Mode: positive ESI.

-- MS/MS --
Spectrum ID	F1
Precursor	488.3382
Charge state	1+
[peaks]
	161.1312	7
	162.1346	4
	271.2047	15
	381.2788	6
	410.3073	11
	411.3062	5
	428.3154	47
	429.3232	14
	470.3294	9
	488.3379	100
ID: Ion C29H46NO5+, likely [M+H]+ of C29H45NO5; structure open. Class: Steroids and steroid derivatives. tR 4.4 min.
Assigned peaks: 381.2788: C26H37O2+ (C3H9NO3 lost) | 410.3073: C27H40NO2+ (C2H6O3 lost) | 428.3154: C27H42NO3+ (C2H4O2 lost) | 429.3232: C27H43NO3+• | 488.3379: C29H46NO5+ (precursor)

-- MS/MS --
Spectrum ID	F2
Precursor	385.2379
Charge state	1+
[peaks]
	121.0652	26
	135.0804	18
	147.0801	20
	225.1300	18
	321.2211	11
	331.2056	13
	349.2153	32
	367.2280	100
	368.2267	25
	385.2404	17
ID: Ion C24H33O4+, likely [M+H]+ of C24H32O4; structure open. tR 4.6 min.
Assigned peaks: 121.0652: C8H9O+ | 135.0804: C9H11O+ | 147.0801: C10H11O+ | 321.2211: C23H29O+ (CH2O2 + H2O lost) | 331.2056: C24H27O+ (3 H2O lost) | 349.2153: C24H29O2+ (2 H2O lost) | 367.2280: C24H31O3+ (H2O lost) | 385.2404: C24H33O4+ (precursor)
Ranked candidates for C24H32O4 [M+H]+: CC(CCC(=O)O)C1CCC2C3CCC4=CC(=O)C=CC4(C)C3CC(=O)C12C 0.29 | CC12C=CC(=O)C=C1CCC1C2CCC2(C)C1C1CCC1C2(O)CCC(=O)O 0.07 | none of these 0.64

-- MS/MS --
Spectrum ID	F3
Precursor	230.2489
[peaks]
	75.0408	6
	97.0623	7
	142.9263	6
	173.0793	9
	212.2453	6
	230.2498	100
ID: Unassigned. tR 4.8 min.

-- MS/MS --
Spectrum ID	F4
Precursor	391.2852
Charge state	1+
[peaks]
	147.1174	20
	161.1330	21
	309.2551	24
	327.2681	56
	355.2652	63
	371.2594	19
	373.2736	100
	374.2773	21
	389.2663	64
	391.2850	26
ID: The ion is C24H39O4+. tR 4.9 min.
Assigned peaks: 147.1174: C11H15+ | 161.1330: C12H17+ | 327.2681: C23H35O+ (CH2O2 + H2O lost) | 373.2736: C24H37O3+ (H2O lost) | 391.2850: C24H39O4+ (precursor)

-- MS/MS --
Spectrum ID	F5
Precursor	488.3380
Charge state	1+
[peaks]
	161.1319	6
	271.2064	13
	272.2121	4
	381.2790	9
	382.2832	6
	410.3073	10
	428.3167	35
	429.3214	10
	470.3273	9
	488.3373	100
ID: Ion C29H46NO5+, likely [M+H]+ of C29H45NO5; structure open. tR 4.4 min.
Assigned peaks: 161.1319: C12H17+ | 271.2064: C19H27O+ | 381.2790: C26H37O2+ (C3H9NO3 lost) | 410.3073: C27H40NO2+ (C2H6O3 lost) | 428.3167: C27H42NO3+ (C2H4O2 lost) | 470.3273: C29H44NO4+ (H2O lost) | 488.3373: C29H46NO5+ (precursor)

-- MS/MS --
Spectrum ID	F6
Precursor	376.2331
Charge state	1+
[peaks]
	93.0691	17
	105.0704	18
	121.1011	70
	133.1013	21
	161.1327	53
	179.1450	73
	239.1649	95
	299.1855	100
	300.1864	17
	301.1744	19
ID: Ion C18H34NO7+, likely [M+NH4]+ of C18H30O7; structure open. tR 4.7 min.
Assigned peaks: 93.0691: C7H9+ | 105.0704: C8H9+ | 121.1011: C9H13+ | 161.1327: C12H17+ | 239.1649: C14H23O3+ (C4H11NO4 lost) | 299.1855: C16H27O5+ (C2H7NO2 lost)

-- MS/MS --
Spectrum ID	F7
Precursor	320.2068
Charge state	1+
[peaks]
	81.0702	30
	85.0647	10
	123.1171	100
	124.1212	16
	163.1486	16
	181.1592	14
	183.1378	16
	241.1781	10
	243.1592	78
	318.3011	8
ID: Ion C15H30NO6+, likely [M+NH4]+ of C15H26O6; structure open. tR 5.0 min.
Assigned peaks: 81.0702: C6H9+ | 85.0647: C5H9O+ | 123.1171: C9H15+ (C6H15NO6 lost) | 163.1486: C12H19+ (C3H11NO6 lost) | 181.1592: C12H21O+ (C3H9NO5 lost) | 183.1378: C11H19O2+ (C4H11NO4 lost) | 243.1592: C13H23O4+ (C2H7NO2 lost)

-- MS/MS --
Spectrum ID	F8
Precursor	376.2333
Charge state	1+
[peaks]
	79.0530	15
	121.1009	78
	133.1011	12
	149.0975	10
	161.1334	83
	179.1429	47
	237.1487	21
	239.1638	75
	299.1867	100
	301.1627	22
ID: Ion C18H34NO7+, likely [M+NH4]+ of C18H30O7; structure open. tR 4.6 min.
Assigned peaks: 121.1009: C9H13+ | 161.1334: C12H17+ | 179.1429: C12H19O+ (C6H15NO6 lost) | 239.1638: C14H23O3+ (C4H11NO4 lost) | 299.1867: C16H27O5+ (C2H7NO2 lost)

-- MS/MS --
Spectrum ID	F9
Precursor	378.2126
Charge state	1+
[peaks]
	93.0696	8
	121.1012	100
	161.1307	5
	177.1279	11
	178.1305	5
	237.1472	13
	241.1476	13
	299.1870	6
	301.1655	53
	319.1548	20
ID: Ion C17H32NO8+, likely [M+NH4]+ of C17H28O8; structure open. tR 4.6 min.
Assigned peaks: 93.0696: C7H9+ | 121.1012: C9H13+ | 177.1279: C12H17O+ | 301.1655: C15H25O6+ (C2H7NO2 lost)
Ranked candidates for C17H28O8 [M+NH4]+: [5-acetyloxy-3,3-bis(2-acetyloxyethyl)pentyl] acetate, CC(=O)OCCC(CCOC(C)=O)(CCOC(C)=O)CCOC(C)=O 0.23 | 4,6,8-triacetyloxynonan-2-yl acetate, CC(=O)OC(C)CC(CC(CC(C)OC(C)=O)OC(C)=O)OC(C)=O 0.12 | [(2R,3R,4R,5S)-3,4,5-triacetyloxynonan-2-yl] acetate, CCCCC(OC(C)=O)C(OC(C)=O)C(OC(C)=O)C(C)OC(C)=O 0.03 | none of these 0.62

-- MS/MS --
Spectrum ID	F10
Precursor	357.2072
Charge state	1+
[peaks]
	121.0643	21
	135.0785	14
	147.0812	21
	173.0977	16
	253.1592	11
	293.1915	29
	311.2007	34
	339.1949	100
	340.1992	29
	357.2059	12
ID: Ion C22H29O4+, likely [M+H]+ of C22H28O4; structure open. tR 4.1 min.
Assigned peaks: 121.0643: C8H9O+ | 147.0812: C10H11O+ | 253.1592: C18H21O+ (C4H8O3 lost) | 293.1915: C21H25O+ (CH2O2 + H2O lost) | 311.2007: C21H27O2+ (CH2O2 lost) | 339.1949: C22H27O3+ (H2O lost)
Ranked candidates for C22H28O4 [M+H]+: CC(C(=O)O)C1CCC2C3CCC4=CC(=O)C=CC4(C)C3C(=O)CC12C 0.08 | CC1CC2C3CCC4=CC(=O)C=CC4(C)C3CCC2(C)C1C(=O)C(=O)O 0.05 | CC(C(=O)O)C1CCC2C3CCC4=CC(=O)C=CC4(C)C3CC(=O)C12C (in silico) 0.05 | CC1CC2C3CCC4=CC(=O)C=CC4(C)C34OC4CC2(C)C1C(=O)CO 0.04 | none of these 0.78

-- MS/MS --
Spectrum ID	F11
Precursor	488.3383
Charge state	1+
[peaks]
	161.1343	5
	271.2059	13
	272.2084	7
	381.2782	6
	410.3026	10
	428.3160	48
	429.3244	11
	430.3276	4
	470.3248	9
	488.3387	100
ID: Ion C29H46NO5+, likely [M+H]+ of C29H45NO5; structure open. Class: Steroids and steroid derivatives. tR 4.4 min.
Assigned peaks: 271.2059: C19H27O+ | 381.2782: C26H37O2+ (C3H9NO3 lost) | 410.3026: C24H42O5+• | 428.3160: C27H42NO3+ (C2H4O2 lost) | 429.3244: C27H43NO3+• | 488.3387: C29H46NO5+ (precursor)

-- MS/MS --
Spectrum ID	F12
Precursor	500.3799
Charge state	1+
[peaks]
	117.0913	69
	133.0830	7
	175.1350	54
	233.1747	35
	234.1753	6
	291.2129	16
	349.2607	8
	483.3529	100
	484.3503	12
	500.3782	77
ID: The ion is C24H54NO9+. tR 4.4 min.
Assigned peaks: 117.0913: C6H13O2+ | 175.1350: C12H17N+• | 233.1747: C12H25O4+ | 483.3529: C24H51O9+ (NH3 lost) | 484.3503: C23H50NO9+ (CH4 lost) | 500.3782: C24H54NO9+ (precursor)

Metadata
Organism: Homo sapiens
Instrument: maXis impact HD
Preparation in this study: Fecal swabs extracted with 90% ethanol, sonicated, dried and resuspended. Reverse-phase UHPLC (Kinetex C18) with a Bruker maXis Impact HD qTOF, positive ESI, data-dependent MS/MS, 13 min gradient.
Extract: 90% ethanol-water
Method: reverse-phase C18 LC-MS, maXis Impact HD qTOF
Material: stool (fecal swab)
Dataset: American Gut Phase 1 - Metabolomics
Tags: human, stool, fecal, metabolome
MassIVE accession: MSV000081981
